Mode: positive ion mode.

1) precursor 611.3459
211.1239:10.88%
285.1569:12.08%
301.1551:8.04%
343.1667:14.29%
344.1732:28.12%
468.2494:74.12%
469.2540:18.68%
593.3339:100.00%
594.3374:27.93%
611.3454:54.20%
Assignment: Likely formula C33H46N4O7 ([M+H]+, ion C33H47N4O7+). (p = 0.97). Observed at 2.8 min.
Peak assignments: m/z 611.3454 C33H47N4O7+ precursor | m/z 593.3339 C33H45N4O6+ (loss of H2O) | m/z 344.1732 C22H22N3O+ | m/z 301.1551 C17H21N2O3+

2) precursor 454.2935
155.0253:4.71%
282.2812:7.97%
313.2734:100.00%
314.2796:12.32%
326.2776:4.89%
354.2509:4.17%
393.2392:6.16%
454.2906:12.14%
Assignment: Level 3: LPE 16:0 | C21H44NO7P | [M+H]+. Observed at 4.8 min.
Peak assignments: m/z 454.2906 C21H45NO7P+ precursor | m/z 393.2392 C19H38O6P+ (loss of C2H7NO) | m/z 313.2734 C19H37O3+

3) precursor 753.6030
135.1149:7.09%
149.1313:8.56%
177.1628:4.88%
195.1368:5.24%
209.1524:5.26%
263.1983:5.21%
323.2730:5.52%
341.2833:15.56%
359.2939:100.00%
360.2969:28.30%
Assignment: Ion formula C48H81O6+; adduct and structure open. (p = 1.00). Observed at 5.2 min.
Peak assignments: m/z 359.2939 C24H39O2+ | m/z 341.2833 C24H37O+ | m/z 323.2730 C24H35+ | m/z 263.1983 C17H27O2+ | m/z 209.1524 C13H21O2+ | m/z 195.1368 C12H19O2+ | m/z 177.1628 C13H21+ | m/z 149.1313 C11H17+

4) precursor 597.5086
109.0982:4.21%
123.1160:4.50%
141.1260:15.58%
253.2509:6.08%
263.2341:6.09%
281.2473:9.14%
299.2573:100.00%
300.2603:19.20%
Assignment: Ion formula C36H69O6+; adduct and structure open. (p = 1.00). Observed at 5.7 min.
Peak assignments: m/z 299.2573 C18H35O3+ | m/z 281.2473 C18H33O2+ | m/z 253.2509 C17H33O+ | m/z 141.1260 C9H17O+ | m/z 123.1160 C9H15+

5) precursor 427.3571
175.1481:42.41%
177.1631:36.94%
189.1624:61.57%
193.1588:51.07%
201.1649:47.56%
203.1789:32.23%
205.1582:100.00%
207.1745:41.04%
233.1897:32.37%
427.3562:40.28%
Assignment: Ion formula C29H47O2+; adduct and structure open. Class: Prenol lipids. (p = 1.00). Observed at 4.9 min.
Peak assignments: m/z 427.3562 C29H47O2+ precursor | m/z 233.1897 C16H25O+ | m/z 207.1745 C14H23O+ | m/z 205.1582 C14H21O+ | m/z 203.1789 C15H23+ | m/z 193.1588 C13H21O+ | m/z 189.1624 C14H21+ | m/z 177.1631 C13H21+ | m/z 175.1481 C13H19+

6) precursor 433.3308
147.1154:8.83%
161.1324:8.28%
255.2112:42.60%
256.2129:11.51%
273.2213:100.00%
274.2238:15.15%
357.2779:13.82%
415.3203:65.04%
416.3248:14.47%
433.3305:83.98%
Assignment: Ion formula C27H45O4+; adduct and structure open. (p = 1.00). Observed at 5.4 min.
Peak assignments: m/z 433.3305 C27H45O4+ precursor | m/z 415.3203 C27H43O3+ (loss of H2O) | m/z 357.2779 C24H37O2+ (loss of C3H8O2) | m/z 273.2213 C19H29O+ | m/z 255.2112 C19H27+ | m/z 161.1324 C12H17+ | m/z 147.1154 C11H15+

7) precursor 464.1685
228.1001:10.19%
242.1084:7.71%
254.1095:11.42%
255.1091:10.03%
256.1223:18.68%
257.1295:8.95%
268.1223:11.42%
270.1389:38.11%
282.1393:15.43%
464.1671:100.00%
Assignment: Unassigned. Observed at 3.7 min.

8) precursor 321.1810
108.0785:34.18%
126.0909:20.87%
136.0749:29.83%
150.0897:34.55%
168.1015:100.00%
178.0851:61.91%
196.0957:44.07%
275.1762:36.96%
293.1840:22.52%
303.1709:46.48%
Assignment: Ion formula C17H25N2O4+; adduct and structure open. (p = 1.00). Observed at 2.8 min.
Peak assignments: m/z 303.1709 C17H23N2O3+ (loss of H2O) | m/z 293.1840 C16H25N2O3+ (loss of CO) | m/z 275.1762 C16H23N2O2+ (loss of CH2O2) | m/z 196.0957 C10H14NO3+ | m/z 178.0851 C10H12NO2+ | m/z 168.1015 C9H14NO2+ | m/z 136.0749 C8H10NO+ | m/z 126.0909 C7H12NO+

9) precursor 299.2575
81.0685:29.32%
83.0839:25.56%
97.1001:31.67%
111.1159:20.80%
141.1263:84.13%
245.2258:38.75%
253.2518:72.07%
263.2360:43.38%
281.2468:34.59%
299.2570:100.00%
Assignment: Ion formula C18H35O3+; adduct and structure open. (p = 1.00). Observed at 5.7 min.
Peak assignments: m/z 299.2570 C18H35O3+ precursor | m/z 281.2468 C18H33O2+ (loss of H2O) | m/z 263.2360 C18H31O+ (loss of 2 H2O) | m/z 253.2518 C17H33O+ (loss of CH2O2) | m/z 245.2258 C18H29+ (loss of 3 H2O) | m/z 141.1263 C9H17O+ | m/z 111.1159 C8H15+ | m/z 97.1001 C7H13+

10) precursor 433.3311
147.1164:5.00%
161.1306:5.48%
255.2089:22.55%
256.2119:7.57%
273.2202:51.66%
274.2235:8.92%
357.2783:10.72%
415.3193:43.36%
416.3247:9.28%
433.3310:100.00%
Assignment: Ion formula C27H45O4+; adduct and structure open. (p = 1.00). Observed at 5.4 min.
Peak assignments: m/z 433.3310 C27H45O4+ precursor | m/z 415.3193 C27H43O3+ (loss of H2O) | m/z 357.2783 C24H37O2+ (loss of C3H8O2) | m/z 273.2202 C19H29O+ | m/z 255.2089 C19H27+ | m/z 147.1164 C11H15+

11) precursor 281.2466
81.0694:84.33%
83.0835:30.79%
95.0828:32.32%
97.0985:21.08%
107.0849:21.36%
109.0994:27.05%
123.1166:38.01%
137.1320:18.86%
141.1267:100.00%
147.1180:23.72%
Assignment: Ion formula C18H33O2+; adduct and structure open. (p = 1.00). Observed at 5.7 min.
Peak assignments: m/z 141.1267 C9H17O+ | m/z 137.1320 C10H17+ | m/z 123.1166 C9H15+ | m/z 107.0849 C8H11+ | m/z 81.0694 C6H9+

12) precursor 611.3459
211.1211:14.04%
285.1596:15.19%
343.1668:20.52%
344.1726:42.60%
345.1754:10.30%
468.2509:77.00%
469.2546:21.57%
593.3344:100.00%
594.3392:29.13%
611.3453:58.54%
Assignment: Likely formula C33H46N4O7 ([M+H]+, ion C33H47N4O7+). (p = 0.97). Observed at 2.8 min.
Peak assignments: m/z 611.3453 C33H47N4O7+ precursor | m/z 593.3344 C33H45N4O6+ (loss of H2O) | m/z 468.2509 C31H34NO3+ | m/z 344.1726 C22H22N3O+ | m/z 343.1668 C24H23O2+ | m/z 285.1596 C17H21N2O2+ | m/z 211.1211 C14H15N2+

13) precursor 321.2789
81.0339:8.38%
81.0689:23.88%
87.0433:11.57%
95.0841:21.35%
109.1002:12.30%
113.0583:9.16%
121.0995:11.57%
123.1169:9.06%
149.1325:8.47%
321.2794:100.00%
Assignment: Ion formula C21H37O2+; adduct and structure open. (p = 1.00). Observed at 5.9 min.
Peak assignments: m/z 321.2794 C21H37O2+ precursor | m/z 149.1325 C11H17+ | m/z 123.1169 C9H15+ | m/z 113.0583 C6H9O2+ | m/z 109.1002 C8H13+ | m/z 95.0841 C7H11+ | m/z 87.0433 C4H7O2+ | m/z 81.0689 C6H9+ | m/z 81.0339 C5H5O+

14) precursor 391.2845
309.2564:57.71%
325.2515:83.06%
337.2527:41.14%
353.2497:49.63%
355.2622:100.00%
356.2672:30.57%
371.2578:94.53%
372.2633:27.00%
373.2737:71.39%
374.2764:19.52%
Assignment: Ion formula C24H39O4+; adduct and structure open. Class: Steroids and steroid derivatives. (p = 1.00). Observed at 4.0 min.
Peak assignments: m/z 373.2737 C24H37O3+ (loss of H2O) | m/z 355.2622 C24H35O2+ (loss of 2 H2O) | m/z 337.2527 C24H33O+ (loss of 3 H2O) | m/z 325.2515 C23H33O+ (loss of CH6O3) | m/z 309.2564 C23H33+ (loss of CH6O4)

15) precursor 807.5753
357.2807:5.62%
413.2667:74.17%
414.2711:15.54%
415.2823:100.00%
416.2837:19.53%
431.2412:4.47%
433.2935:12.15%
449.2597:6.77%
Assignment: Ion formula C48H80NaO8+; adduct and structure open. Class: Steroids and steroid derivatives. (p = 0.96). Observed at 4.2 min.

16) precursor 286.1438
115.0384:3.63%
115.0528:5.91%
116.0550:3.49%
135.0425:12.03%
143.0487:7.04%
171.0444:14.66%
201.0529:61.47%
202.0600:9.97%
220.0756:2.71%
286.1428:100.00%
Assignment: [M+H]+ of C17H19NO3. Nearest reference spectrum Piperine, O=C(C=CC=Cc1ccc2c(c1)OCO2)N1CCCCC1; the fit is partial, so an isomer is as likely. Observed at 3.8 min.
Peak assignments: m/z 286.1428 C17H20NO3+ precursor | m/z 201.0529 C12H9O3+ (loss of C5H11N) | m/z 171.0444 C11H7O2+ | m/z 143.0487 C10H7O+ | m/z 135.0425 C8H7O2+ | m/z 115.0528 C9H7+

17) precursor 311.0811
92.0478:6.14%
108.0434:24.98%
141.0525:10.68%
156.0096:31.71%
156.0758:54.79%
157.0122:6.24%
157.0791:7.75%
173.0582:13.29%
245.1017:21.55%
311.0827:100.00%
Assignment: [M+H]+ of C12H14N4O4S. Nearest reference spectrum Sulfadoxine, COc1ncnc(NS(=O)(=O)c2ccc(N)cc2)c1OC; the fit is partial, so an isomer is as likely. Could also be Sulfadimethoxine (COc1cc(NS(=O)(=O)c2ccc(N)cc2)nc(OC)n1). Observed at 2.9 min.
Peak assignments: m/z 311.0827 C12H15N4O4S+ precursor | m/z 245.1017 C12H13N4O2+ (loss of H2O2S) | m/z 156.0758 C6H10N3O2+ | m/z 156.0096 C4H4N4OS+• | m/z 141.0525 C5H7N3O2+• | m/z 108.0434 C6H6NO+

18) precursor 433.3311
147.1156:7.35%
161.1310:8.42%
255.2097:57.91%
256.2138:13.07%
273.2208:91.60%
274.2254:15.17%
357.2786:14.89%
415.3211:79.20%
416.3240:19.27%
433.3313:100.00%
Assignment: Ion formula C27H45O4+; adduct and structure open. (p = 1.00). Observed at 5.3 min.
Peak assignments: m/z 433.3313 C27H45O4+ precursor | m/z 415.3211 C27H43O3+ (loss of H2O) | m/z 357.2786 C24H37O2+ (loss of C3H8O2) | m/z 273.2208 C19H29O+ | m/z 255.2097 C19H27+ | m/z 161.1310 C12H17+ | m/z 147.1156 C11H15+

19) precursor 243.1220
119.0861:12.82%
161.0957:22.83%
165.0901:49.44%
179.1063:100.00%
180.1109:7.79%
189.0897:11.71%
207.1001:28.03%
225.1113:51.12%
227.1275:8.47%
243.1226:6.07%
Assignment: Likely formula C12H18O5 ([M+H]+, ion C12H19O5+). (p = 0.97). Observed at 2.5 min.
Chance of each structure for C12H18O5 [M+H]+: O=C(O)CCC12CCCCC1(O)OC(=O)CC2, p=0.10 | O=C(O)CCC1(CCC(=O)O)CCCCC1=O, p=0.09 | O=C(O)CCCCC1C(=O)CCC1CC(=O)O (in silico), p=0.07 | CC1CCC(CC(=O)O)C(CCC(=O)O)C1=O, p=0.05 | 3-[3-(2-carboxyethyl)-2-oxocyclohexyl]propanoic acid, O=C(O)CCC1CCCC(CCC(=O)O)C1=O, p=0.04 | something else, p=0.65
Peak assignments: m/z 243.1226 C12H19O5+ precursor | m/z 225.1113 C12H17O4+ (loss of H2O) | m/z 207.1001 C12H15O3+ (loss of 2 H2O) | m/z 189.0897 C12H13O2+ (loss of 3 H2O) | m/z 179.1063 C11H15O2+ (loss of CH2O2 + H2O) | m/z 165.0901 C10H13O2+ (loss of C2H6O3) | m/z 161.0957 C11H13O+ (loss of CH6O4) | m/z 119.0861 C9H11+

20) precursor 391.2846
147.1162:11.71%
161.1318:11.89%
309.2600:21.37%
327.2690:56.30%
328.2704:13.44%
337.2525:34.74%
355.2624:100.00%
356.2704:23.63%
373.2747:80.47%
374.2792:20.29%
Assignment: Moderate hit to 12-Ketolithocholic acid, CC(CCC(=O)O)C1CCC2C3CCC4CC(O)CCC4(C)C3CC(=O)C12C; C24H38O4 as [M+H]+. The formula is firmer than the structure. Observed at 3.7 min.
Peak assignments: m/z 373.2747 C24H37O3+ (loss of H2O) | m/z 356.2704 C24H36O2+• | m/z 355.2624 C24H35O2+ (loss of 2 H2O) | m/z 337.2525 C24H33O+ (loss of 3 H2O) | m/z 327.2690 C23H35O+ (loss of CH2O2 + H2O) | m/z 161.1318 C12H17+ | m/z 147.1162 C11H15+

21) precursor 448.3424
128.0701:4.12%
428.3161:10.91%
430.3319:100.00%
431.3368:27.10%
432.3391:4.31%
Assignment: Ion formula C27H46NO4+; adduct and structure open. Class: Steroids and steroid derivatives. (p = 1.00). Observed at 2.9 min.
Peak assignments: m/z 430.3319 C27H44NO3+ (loss of H2O) | m/z 128.0701 C6H10NO2+

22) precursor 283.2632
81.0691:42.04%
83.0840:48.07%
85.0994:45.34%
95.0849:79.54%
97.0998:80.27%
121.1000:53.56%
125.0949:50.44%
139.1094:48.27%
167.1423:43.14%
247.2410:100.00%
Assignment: Ion formula C18H35O2+; adduct and structure open. (p = 1.00). Observed at 5.4 min.
Peak assignments: m/z 247.2410 C18H31+ (loss of 2 H2O) | m/z 167.1423 C11H19O+ | m/z 125.0949 C8H13O+ | m/z 121.1000 C9H13+ | m/z 97.0998 C7H13+ | m/z 95.0849 C7H11+ | m/z 81.0691 C6H9+

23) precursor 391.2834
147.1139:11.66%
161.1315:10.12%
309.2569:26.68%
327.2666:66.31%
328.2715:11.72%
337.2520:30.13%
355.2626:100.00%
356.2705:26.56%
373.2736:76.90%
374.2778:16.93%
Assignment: Tentative: 12-Ketolithocholic acid (C24H38O4, [M+H]+), CC(CCC(=O)O)C1CCC2C3CCC4CC(O)CCC4(C)C3CC(=O)C12C, or a close isomer. Observed at 3.7 min.
Peak assignments: m/z 373.2736 C24H37O3+ (loss of H2O) | m/z 356.2705 C24H36O2+• | m/z 355.2626 C24H35O2+ (loss of 2 H2O) | m/z 337.2520 C24H33O+ (loss of 3 H2O) | m/z 327.2666 C23H35O+ (loss of CH2O2 + H2O) | m/z 309.2569 C23H33+ (loss of CH6O4) | m/z 161.1315 C12H17+

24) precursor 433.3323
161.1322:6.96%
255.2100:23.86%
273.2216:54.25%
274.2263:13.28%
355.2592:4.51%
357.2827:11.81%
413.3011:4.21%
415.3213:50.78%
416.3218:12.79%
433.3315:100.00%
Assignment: Ion formula C27H45O4+; adduct and structure open. (p = 1.00). Observed at 5.0 min.
Peak assignments: m/z 433.3315 C27H45O4+ precursor | m/z 415.3213 C27H43O3+ (loss of H2O) | m/z 273.2216 C19H29O+ | m/z 255.2100 C19H27+ | m/z 161.1322 C12H17+

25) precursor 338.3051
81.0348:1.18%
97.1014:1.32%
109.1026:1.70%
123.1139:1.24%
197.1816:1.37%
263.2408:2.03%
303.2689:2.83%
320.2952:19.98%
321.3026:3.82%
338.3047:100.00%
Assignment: Ion formula C21H40NO2+; adduct and structure open. (p = 0.97). Observed at 4.7 min.
Peak assignments: m/z 338.3047 C21H40NO2+ precursor | m/z 320.2952 C21H38NO+ (loss of H2O) | m/z 303.2689 C21H35O+ (loss of H2O + NH3) | m/z 97.1014 C7H13+

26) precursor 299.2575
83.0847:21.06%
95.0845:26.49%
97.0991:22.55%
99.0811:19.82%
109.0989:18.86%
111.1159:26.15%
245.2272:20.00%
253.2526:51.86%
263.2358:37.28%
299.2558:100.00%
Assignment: Ion formula C18H35O3+; adduct and structure open. (p = 1.00). Observed at 5.6 min.
Peak assignments: m/z 299.2558 C18H35O3+ precursor | m/z 263.2358 C18H31O+ (loss of 2 H2O) | m/z 253.2526 C17H33O+ (loss of CH2O2) | m/z 111.1159 C8H15+ | m/z 99.0811 C6H11O+ | m/z 95.0845 C7H11+ | m/z 83.0847 C6H11+

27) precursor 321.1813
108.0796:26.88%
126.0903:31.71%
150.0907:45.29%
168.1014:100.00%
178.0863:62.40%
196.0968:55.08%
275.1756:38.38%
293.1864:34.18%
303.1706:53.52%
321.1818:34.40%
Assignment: Ion formula C17H25N2O4+; adduct and structure open. (p = 1.00). Observed at 2.8 min.
Peak assignments: m/z 321.1818 C17H25N2O4+ precursor | m/z 303.1706 C17H23N2O3+ (loss of H2O) | m/z 293.1864 C16H25N2O3+ (loss of CO) | m/z 275.1756 C16H23N2O2+ (loss of CH2O2) | m/z 196.0968 C10H14NO3+ | m/z 178.0863 C10H12NO2+ | m/z 168.1014 C9H14NO2+ | m/z 150.0907 C9H12NO+ | m/z 126.0903 C7H12NO+ | m/z 108.0796 C7H10N+

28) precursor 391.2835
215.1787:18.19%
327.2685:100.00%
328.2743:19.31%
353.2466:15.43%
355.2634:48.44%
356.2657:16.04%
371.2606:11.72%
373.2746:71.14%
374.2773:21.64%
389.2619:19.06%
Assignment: Ion formula C24H39O4+; adduct and structure open. (p = 1.00). Observed at 3.7 min.
Peak assignments: m/z 373.2746 C24H37O3+ (loss of H2O) | m/z 355.2634 C24H35O2+ (loss of 2 H2O) | m/z 327.2685 C23H35O+ (loss of CH2O2 + H2O) | m/z 215.1787 C16H23+

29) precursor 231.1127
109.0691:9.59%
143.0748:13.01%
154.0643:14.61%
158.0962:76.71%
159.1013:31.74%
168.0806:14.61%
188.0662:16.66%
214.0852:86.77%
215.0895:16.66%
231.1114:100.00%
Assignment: Ion formula C13H15N2O2+; adduct and structure open. (p = 1.00). Observed at 2.3 min.
Peak assignments: m/z 231.1114 C13H15N2O2+ precursor | m/z 214.0852 C13H12NO2+ (loss of NH3) | m/z 168.0806 C12H10N+ (loss of CH5NO2) | m/z 158.0962 C11H12N+ (loss of C2H3NO2) | m/z 154.0643 C11H8N+ (loss of C2H7NO2)

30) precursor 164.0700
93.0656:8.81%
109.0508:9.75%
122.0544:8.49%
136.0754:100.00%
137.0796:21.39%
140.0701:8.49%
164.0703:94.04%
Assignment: Ion formula C9H10NO2+; adduct and structure open. (p = 0.99). Observed at 2.6 min.
Peak assignments: m/z 164.0703 C9H10NO2+ precursor | m/z 136.0754 C8H10NO+ (loss of CO)

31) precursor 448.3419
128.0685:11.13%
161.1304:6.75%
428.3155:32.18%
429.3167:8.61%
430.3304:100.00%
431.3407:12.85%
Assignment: Ion formula C27H46NO4+; adduct and structure open. (p = 1.00). Observed at 2.9 min.
Peak assignments: m/z 430.3304 C27H44NO3+ (loss of H2O)

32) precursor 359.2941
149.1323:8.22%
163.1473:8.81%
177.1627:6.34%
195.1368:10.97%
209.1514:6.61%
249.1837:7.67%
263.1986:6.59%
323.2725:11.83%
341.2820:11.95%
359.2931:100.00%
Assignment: Ion formula C24H39O2+; adduct and structure open. Class: Steroids and steroid derivatives. (p = 1.00). Observed at 5.2 min.
Peak assignments: m/z 359.2931 C24H39O2+ precursor | m/z 341.2820 C24H37O+ (loss of H2O) | m/z 323.2725 C24H35+ (loss of 2 H2O) | m/z 263.1986 C17H27O2+ (loss of C7H12) | m/z 249.1837 C16H25O2+ | m/z 195.1368 C12H19O2+ | m/z 177.1627 C13H21+ | m/z 163.1473 C12H19+ | m/z 149.1323 C11H17+

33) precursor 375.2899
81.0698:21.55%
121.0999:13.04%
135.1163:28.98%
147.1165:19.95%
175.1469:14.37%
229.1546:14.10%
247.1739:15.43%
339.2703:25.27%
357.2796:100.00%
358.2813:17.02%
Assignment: Ion formula C24H39O3+; adduct and structure open. (p = 0.99). Observed at 5.4 min.
Peak assignments: m/z 357.2796 C24H37O2+ (loss of H2O) | m/z 175.1469 C13H19+ | m/z 147.1165 C11H15+ | m/z 135.1163 C10H15+ | m/z 121.0999 C9H13+ | m/z 81.0698 C6H9+

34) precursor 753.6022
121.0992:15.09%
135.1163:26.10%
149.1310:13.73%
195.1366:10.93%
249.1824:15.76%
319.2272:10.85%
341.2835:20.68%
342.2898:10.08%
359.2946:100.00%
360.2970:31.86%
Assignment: Ion formula C48H81O6+; adduct and structure open. Class: Steroids and steroid derivatives. (p = 1.00). Observed at 5.3 min.
Peak assignments: m/z 359.2946 C24H39O2+ | m/z 341.2835 C24H37O+ | m/z 319.2272 C20H31O3+ | m/z 249.1824 C16H25O2+ | m/z 195.1366 C12H19O2+ | m/z 149.1310 C11H17+ | m/z 135.1163 C10H15+

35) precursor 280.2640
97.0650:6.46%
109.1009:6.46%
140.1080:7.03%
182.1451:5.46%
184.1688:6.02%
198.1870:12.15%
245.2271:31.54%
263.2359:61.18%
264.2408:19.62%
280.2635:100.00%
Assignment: Ion formula C18H34NO+; adduct and structure open. (p = 0.91). Observed at 5.9 min.
Peak assignments: m/z 280.2635 C18H34NO+ precursor | m/z 263.2359 C18H31O+ (loss of NH3) | m/z 245.2271 C18H29+ (loss of H2O + NH3) | m/z 184.1688 C11H22NO+ (loss of C7H12) | m/z 109.1009 C8H13+ | m/z 97.0650 C6H9O+

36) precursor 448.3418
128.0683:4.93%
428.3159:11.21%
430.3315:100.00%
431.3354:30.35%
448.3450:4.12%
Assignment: Ion formula C27H46NO4+; adduct and structure open. (p = 1.00). Observed at 3.0 min.
Peak assignments: m/z 448.3450 C27H46NO4+ precursor | m/z 430.3315 C27H44NO3+ (loss of H2O)

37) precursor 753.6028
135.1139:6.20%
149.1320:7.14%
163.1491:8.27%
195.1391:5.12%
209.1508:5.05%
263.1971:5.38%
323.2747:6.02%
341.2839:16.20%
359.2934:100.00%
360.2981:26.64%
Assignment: Ion formula C48H81O6+; adduct and structure open. (p = 1.00). Observed at 5.2 min.
Peak assignments: m/z 359.2934 C24H39O2+ | m/z 341.2839 C24H37O+ | m/z 149.1320 C11H17+

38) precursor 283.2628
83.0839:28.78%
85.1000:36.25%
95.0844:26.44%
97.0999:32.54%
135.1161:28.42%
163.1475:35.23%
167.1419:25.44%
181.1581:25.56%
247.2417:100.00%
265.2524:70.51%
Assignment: Ion formula C18H35O2+; adduct and structure open. (p = 1.00). Observed at 5.5 min.
Peak assignments: m/z 265.2524 C18H33O+ (loss of H2O) | m/z 247.2417 C18H31+ (loss of 2 H2O) | m/z 181.1581 C12H21O+ | m/z 167.1419 C11H19O+ | m/z 135.1161 C10H15+ | m/z 97.0999 C7H13+ | m/z 95.0844 C7H11+ | m/z 85.1000 C6H13+

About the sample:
Organism or sample type: Homo sapiens
Mass spectrometer: maXis
This injection: method: reverse phase C18, ESI positive, maXis II; material: feces; clinical group: healthy; extract: methanol-water (1:1)
Project: twin study
